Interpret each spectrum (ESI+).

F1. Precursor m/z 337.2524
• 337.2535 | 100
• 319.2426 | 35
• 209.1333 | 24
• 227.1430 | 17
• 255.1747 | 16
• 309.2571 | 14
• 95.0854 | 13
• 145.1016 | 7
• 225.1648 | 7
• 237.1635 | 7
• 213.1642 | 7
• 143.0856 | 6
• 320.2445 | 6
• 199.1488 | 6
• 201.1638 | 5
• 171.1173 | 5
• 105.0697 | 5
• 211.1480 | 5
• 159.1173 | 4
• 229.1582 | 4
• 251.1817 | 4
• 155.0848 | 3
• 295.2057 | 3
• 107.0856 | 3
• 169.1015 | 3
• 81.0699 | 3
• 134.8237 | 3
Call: The ion is C24H33O+. Observed at 5.4 min.
Annotated peaks: m/z 81.0699 C6H9+ | m/z 95.0854 C7H11+ | m/z 105.0697 C8H9+ | m/z 107.0856 C8H11+ | m/z 143.0856 C11H11+ (C13H22O lost) | m/z 145.1016 C11H13+ (C13H20O lost) | m/z 155.0848 C12H11+ (C12H22O lost) | m/z 159.1173 C12H15+ (C12H18O lost) | m/z 169.1015 C13H13+ (C11H20O lost) | m/z 171.1173 C13H15+ (C11H18O lost) | m/z 199.1488 C15H19+ (C9H14O lost) | m/z 201.1638 C15H21+ (C9H12O lost) | m/z 209.1333 C16H17+ (C8H16O lost) | m/z 211.1480 C16H19+ (C8H14O lost) | m/z 213.1642 C16H21+ (C8H12O lost) | m/z 225.1648 C17H21+ (C7H12O lost) | m/z 227.1430 C16H19O+ (C8H14 lost) | m/z 229.1582 C16H21O+ (C8H12 lost) | m/z 237.1635 C18H21+ (C6H12O lost) | m/z 255.1747 C18H23O+ (C6H10 lost) | m/z 295.2057 C21H27O+ (C3H6 lost) | m/z 309.2571 C23H33+ (CO lost) | m/z 319.2426 C24H31+ (H2O lost) | m/z 337.2535 C24H33O+ (precursor)

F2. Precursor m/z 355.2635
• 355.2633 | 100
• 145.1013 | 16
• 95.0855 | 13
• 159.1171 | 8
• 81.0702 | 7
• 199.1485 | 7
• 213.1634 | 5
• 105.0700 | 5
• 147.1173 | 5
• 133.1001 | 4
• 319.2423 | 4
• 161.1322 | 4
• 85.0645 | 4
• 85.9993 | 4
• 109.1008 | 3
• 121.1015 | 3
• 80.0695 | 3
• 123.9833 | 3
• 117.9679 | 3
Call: The ion is C24H35O2+. Class: Steroids and steroid derivatives. Observed at 5.6 min.
Annotated peaks: m/z 81.0702 C6H9+ | m/z 85.0645 C5H9O+ | m/z 95.0855 C7H11+ | m/z 105.0700 C8H9+ | m/z 109.1008 C8H13+ | m/z 121.1015 C9H13+ | m/z 145.1013 C11H13+ | m/z 147.1173 C11H15+ | m/z 159.1171 C12H15+ (C12H20O2 lost) | m/z 161.1322 C12H17+ (C12H18O2 lost) | m/z 199.1485 C15H19+ (C9H16O2 lost) | m/z 213.1634 C16H21+ (C8H14O2 lost) | m/z 319.2423 C24H31+ (2 H2O lost) | m/z 355.2633 C24H35O2+ (precursor)
Structure candidates for C24H38O4 [M+H-2H2O]+, most likely first: Apocholic acid, CC(CCC(=O)O)C1CCC2=C3CCC4CC(O)CCC4(C)C3CC(O)C21C, p=7% | 3a,7k-chenodeoxy-cholic-acid, CC(CCC(=O)O)C1CCC2C3C(=O)CC4CC(O)CCC4(C)C3CCC12C, p=4% | none of these, p=89%

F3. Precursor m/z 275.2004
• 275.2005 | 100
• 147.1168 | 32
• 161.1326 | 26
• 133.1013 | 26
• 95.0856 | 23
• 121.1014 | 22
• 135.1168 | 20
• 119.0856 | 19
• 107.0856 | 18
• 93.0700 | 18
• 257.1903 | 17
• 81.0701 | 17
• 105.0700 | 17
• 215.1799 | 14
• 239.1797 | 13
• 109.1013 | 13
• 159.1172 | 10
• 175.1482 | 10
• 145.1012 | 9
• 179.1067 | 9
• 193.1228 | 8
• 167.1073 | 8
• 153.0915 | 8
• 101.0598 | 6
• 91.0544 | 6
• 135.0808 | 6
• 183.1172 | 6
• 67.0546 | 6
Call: The ion is C18H27O2+. Class: Fatty Acyls. Observed at 5.7 min.
Annotated peaks: m/z 67.0546 C5H7+ | m/z 81.0701 C6H9+ (C12H18O2 lost) | m/z 91.0544 C7H7+ (C11H20O2 lost) | m/z 93.0700 C7H9+ (C11H18O2 lost) | m/z 95.0856 C7H11+ (C11H16O2 lost) | m/z 101.0598 C5H9O2+ (C13H18 lost) | m/z 105.0700 C8H9+ (C10H18O2 lost) | m/z 107.0856 C8H11+ (C10H16O2 lost) | m/z 109.1013 C8H13+ (C10H14O2 lost) | m/z 119.0856 C9H11+ (C9H16O2 lost) | m/z 121.1014 C9H13+ (C9H14O2 lost) | m/z 133.1013 C10H13+ (C8H14O2 lost) | m/z 135.0808 C9H11O+ (C9H16O lost) | m/z 135.1168 C10H15+ (C8H12O2 lost) | m/z 145.1012 C11H13+ (C7H14O2 lost) | m/z 147.1168 C11H15+ (C7H12O2 lost) | m/z 153.0915 C9H13O2+ (C9H14 lost) | m/z 159.1172 C12H15+ (C6H12O2 lost) | m/z 161.1326 C12H17+ (C6H10O2 lost) | m/z 167.1073 C10H15O2+ (C8H12 lost) | m/z 175.1482 C13H19+ (C5H8O2 lost) | m/z 179.1067 C11H15O2+ (C7H12 lost) | m/z 193.1228 C12H17O2+ (C6H10 lost) | m/z 215.1799 C16H23+ (C2H4O2 lost) | m/z 239.1797 C18H23+ (2 H2O lost) | m/z 257.1903 C18H25O+ (H2O lost) | m/z 275.2005 C18H27O2+ (precursor)

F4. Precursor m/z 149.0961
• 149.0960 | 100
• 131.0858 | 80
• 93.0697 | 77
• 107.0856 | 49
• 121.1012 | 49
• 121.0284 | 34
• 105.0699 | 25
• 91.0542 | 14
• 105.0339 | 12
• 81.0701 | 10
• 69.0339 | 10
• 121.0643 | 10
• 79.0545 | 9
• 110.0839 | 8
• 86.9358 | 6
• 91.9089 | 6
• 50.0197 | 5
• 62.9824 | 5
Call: The ion is C10H13O+. Observed at 6.1 min.
Annotated peaks: m/z 69.0339 C4H5O+ (C6H8 lost) | m/z 79.0545 C6H7+ (C4H6O lost) | m/z 81.0701 C6H9+ (C4H4O lost) | m/z 91.0542 C7H7+ (C3H6O lost) | m/z 93.0697 C7H9+ (C3H4O lost) | m/z 105.0339 C7H5O+ (C3H8 lost) | m/z 105.0699 C8H9+ (C2H4O lost) | m/z 107.0856 C8H11+ (C2H2O lost) | m/z 121.0643 C8H9O+ (C2H4 lost) | m/z 121.1012 C9H13+ (CO lost) | m/z 131.0858 C10H11+ (H2O lost) | m/z 149.0960 C10H13O+ (precursor)

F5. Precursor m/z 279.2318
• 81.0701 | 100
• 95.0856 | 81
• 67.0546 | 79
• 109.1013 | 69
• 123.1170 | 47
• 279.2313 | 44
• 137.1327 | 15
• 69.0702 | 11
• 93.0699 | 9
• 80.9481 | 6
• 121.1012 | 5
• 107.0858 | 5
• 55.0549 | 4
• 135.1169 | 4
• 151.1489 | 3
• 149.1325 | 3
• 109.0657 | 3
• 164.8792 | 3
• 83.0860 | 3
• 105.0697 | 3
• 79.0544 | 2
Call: The ion is C18H31O2+. Class: Fatty Acyls. Observed at 7.4 min.
Annotated peaks: m/z 55.0549 C4H7+ | m/z 67.0546 C5H7+ | m/z 69.0702 C5H9+ | m/z 81.0701 C6H9+ (C12H22O2 lost) | m/z 93.0699 C7H9+ (C11H22O2 lost) | m/z 95.0856 C7H11+ (C11H20O2 lost) | m/z 107.0858 C8H11+ (C10H20O2 lost) | m/z 109.1013 C8H13+ (C10H18O2 lost) | m/z 121.1012 C9H13+ (C9H18O2 lost) | m/z 123.1170 C9H15+ (C9H16O2 lost) | m/z 137.1327 C10H17+ (C8H14O2 lost) | m/z 279.2313 C18H31O2+ (precursor)

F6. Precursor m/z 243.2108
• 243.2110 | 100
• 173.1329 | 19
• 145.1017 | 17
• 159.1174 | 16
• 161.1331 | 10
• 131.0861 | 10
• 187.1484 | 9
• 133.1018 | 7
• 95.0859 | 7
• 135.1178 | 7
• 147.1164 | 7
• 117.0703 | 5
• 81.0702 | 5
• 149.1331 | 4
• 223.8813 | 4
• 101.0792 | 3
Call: The ion is C18H27+. Observed at 7.5 min.
Annotated peaks: m/z 81.0702 C6H9+ (C12H18 lost) | m/z 95.0859 C7H11+ (C11H16 lost) | m/z 117.0703 C9H9+ (C9H18 lost) | m/z 131.0861 C10H11+ (C8H16 lost) | m/z 133.1018 C10H13+ (C8H14 lost) | m/z 135.1178 C10H15+ (C8H12 lost) | m/z 145.1017 C11H13+ (C7H14 lost) | m/z 147.1164 C11H15+ (C7H12 lost) | m/z 149.1331 C11H17+ (C7H10 lost) | m/z 159.1174 C12H15+ (C6H12 lost) | m/z 161.1331 C12H17+ (C6H10 lost) | m/z 173.1329 C13H17+ (C5H10 lost) | m/z 187.1484 C14H19+ (C4H8 lost) | m/z 243.2110 C18H27+ (precursor)
Structure candidates for C18H28O [M+H-H2O]+, most likely first: CCC=CCC=CCC=CC=CC(O)CC=CCC (in silico), p=4% | CCC=CCC=CC=CC(O)CC=CCC=CCC (in silico), p=3% | CCC=CCC=CCC=CCC=CC=CC(O)CC (in silico), p=3% | none of these, p=90%

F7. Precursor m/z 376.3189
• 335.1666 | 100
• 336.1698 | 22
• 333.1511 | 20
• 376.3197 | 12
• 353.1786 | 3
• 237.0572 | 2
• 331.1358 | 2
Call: Unknown. Observed at 7.8 min.

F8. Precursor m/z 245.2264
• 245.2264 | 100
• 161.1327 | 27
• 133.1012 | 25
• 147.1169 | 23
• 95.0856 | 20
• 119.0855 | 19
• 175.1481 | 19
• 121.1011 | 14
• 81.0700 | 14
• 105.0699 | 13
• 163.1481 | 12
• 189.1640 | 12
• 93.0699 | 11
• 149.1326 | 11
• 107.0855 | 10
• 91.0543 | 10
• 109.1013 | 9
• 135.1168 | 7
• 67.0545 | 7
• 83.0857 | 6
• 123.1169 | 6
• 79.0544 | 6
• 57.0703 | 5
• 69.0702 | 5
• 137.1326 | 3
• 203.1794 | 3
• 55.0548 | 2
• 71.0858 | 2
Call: The ion is C18H29+. Observed at 7.9 min.
Annotated peaks: m/z 55.0548 C4H7+ (C14H22 lost) | m/z 57.0703 C4H9+ (C14H20 lost) | m/z 67.0545 C5H7+ (C13H22 lost) | m/z 69.0702 C5H9+ (C13H20 lost) | m/z 71.0858 C5H11+ (C13H18 lost) | m/z 79.0544 C6H7+ (C12H22 lost) | m/z 81.0700 C6H9+ (C12H20 lost) | m/z 83.0857 C6H11+ (C12H18 lost) | m/z 91.0543 C7H7+ (C11H22 lost) | m/z 93.0699 C7H9+ (C11H20 lost) | m/z 95.0856 C7H11+ (C11H18 lost) | m/z 105.0699 C8H9+ (C10H20 lost) | m/z 107.0855 C8H11+ (C10H18 lost) | m/z 109.1013 C8H13+ (C10H16 lost) | m/z 119.0855 C9H11+ (C9H18 lost) | m/z 121.1011 C9H13+ (C9H16 lost) | m/z 123.1169 C9H15+ (C9H14 lost) | m/z 133.1012 C10H13+ (C8H16 lost) | m/z 135.1168 C10H15+ (C8H14 lost) | m/z 137.1326 C10H17+ (C8H12 lost) | m/z 147.1169 C11H15+ (C7H14 lost) | m/z 149.1326 C11H17+ (C7H12 lost) | m/z 161.1327 C12H17+ (C6H12 lost) | m/z 163.1481 C12H19+ (C6H10 lost) | m/z 175.1481 C13H19+ (C5H10 lost) | m/z 189.1640 C14H21+ (C4H8 lost) | m/z 203.1794 C15H23+ (C3H6 lost) | m/z 245.2264 C18H29+ (precursor)

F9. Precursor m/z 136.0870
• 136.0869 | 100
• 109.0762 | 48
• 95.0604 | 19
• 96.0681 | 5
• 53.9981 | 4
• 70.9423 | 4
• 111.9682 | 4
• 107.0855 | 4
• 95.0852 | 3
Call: The ion is C7H10N3+. Observed at 8.1 min.
Annotated peaks: m/z 95.0604 C5H7N2+ (C2H3N lost) | m/z 109.0762 C6H9N2+ (HCN lost) | m/z 136.0869 C7H10N3+ (precursor)

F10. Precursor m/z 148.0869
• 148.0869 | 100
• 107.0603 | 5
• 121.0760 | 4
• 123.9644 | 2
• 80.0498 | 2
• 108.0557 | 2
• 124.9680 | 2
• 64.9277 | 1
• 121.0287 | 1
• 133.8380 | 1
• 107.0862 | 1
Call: The ion is C8H10N3+. Observed at 9.1 min.
Annotated peaks: m/z 80.0498 C5H6N+ (C3H4N2 lost) | m/z 107.0603 C6H7N2+ (C2H3N lost) | m/z 108.0557 C5H6N3+ (C3H4 lost) | m/z 121.0760 C7H9N2+ (HCN lost) | m/z 148.0869 C8H10N3+ (precursor)

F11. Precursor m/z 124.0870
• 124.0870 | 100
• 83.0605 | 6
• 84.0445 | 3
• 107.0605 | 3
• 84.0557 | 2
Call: The ion is C6H10N3+. Observed at 9.2 min.
Annotated peaks: m/z 83.0605 C4H7N2+ (C2H3N lost) | m/z 84.0557 C3H6N3+ (C3H4 lost) | m/z 107.0605 C6H7N2+ (NH3 lost) | m/z 124.0870 C6H10N3+ (precursor)

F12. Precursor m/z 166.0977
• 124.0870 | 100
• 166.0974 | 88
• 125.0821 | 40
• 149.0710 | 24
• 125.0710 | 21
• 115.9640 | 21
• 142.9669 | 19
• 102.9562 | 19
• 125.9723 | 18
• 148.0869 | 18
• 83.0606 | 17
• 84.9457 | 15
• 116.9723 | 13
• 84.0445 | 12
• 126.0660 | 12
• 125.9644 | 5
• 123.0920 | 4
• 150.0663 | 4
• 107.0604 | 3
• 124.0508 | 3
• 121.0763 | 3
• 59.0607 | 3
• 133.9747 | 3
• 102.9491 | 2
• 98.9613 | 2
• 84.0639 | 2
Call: The ion is C8H12N3O+. Observed at 9.3 min.
Annotated peaks: m/z 83.0606 C4H7N2+ (C4H5NO lost) | m/z 84.0445 C4H6NO+ (C4H6N2 lost) | m/z 123.0920 C7H11N2+ (HNCO lost) | m/z 124.0870 C6H10N3+ (C2H2O lost) | m/z 125.0710 C6H9N2O+ (C2H3N lost) | m/z 126.0660 C5H8N3O+ (C3H4 lost) | m/z 148.0869 C8H10N3+ (H2O lost) | m/z 149.0710 C8H9N2O+ (NH3 lost) | m/z 166.0974 C8H12N3O+ (precursor)

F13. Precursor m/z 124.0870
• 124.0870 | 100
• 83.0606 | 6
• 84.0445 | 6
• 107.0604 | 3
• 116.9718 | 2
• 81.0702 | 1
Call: The ion is C6H10N3+. Class: Diazines. Observed at 9.6 min.
Annotated peaks: m/z 83.0606 C4H7N2+ (C2H3N lost) | m/z 107.0604 C6H7N2+ (NH3 lost) | m/z 124.0870 C6H10N3+ (precursor)

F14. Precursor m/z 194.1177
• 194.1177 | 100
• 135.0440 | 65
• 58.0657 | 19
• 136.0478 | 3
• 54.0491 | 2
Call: Ion C11H16NO2+, likely [M+H]+ of C11H15NO2; structure open. Observed at 12.5 min.
Annotated peaks: m/z 58.0657 C3H8N+ (C8H8O2 lost) | m/z 135.0440 C8H7O2+ (C3H9N lost) | m/z 194.1177 C11H16NO2+ (precursor)
Structure candidates for C11H15NO2 [M+H]+, most likely first: 1,3-Benzodioxolylbutanamine, CCC(N)Cc1ccc2c(c1)OCO2, p=22% | 3-[[ethyl(methyl)amino]methyl]benzoic acid, CCN(C)Cc1cccc(C(=O)O)c1, p=4% | none of these, p=74%

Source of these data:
Species: Rattus
Mass spectrometer: Q Exactive
Preparation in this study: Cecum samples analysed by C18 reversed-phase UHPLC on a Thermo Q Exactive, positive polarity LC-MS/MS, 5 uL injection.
Material: cecum
Method: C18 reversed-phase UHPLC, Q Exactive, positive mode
Study: SEED - Rat Cecum
Tags: SEED, CMI, rat, cecum
Accession: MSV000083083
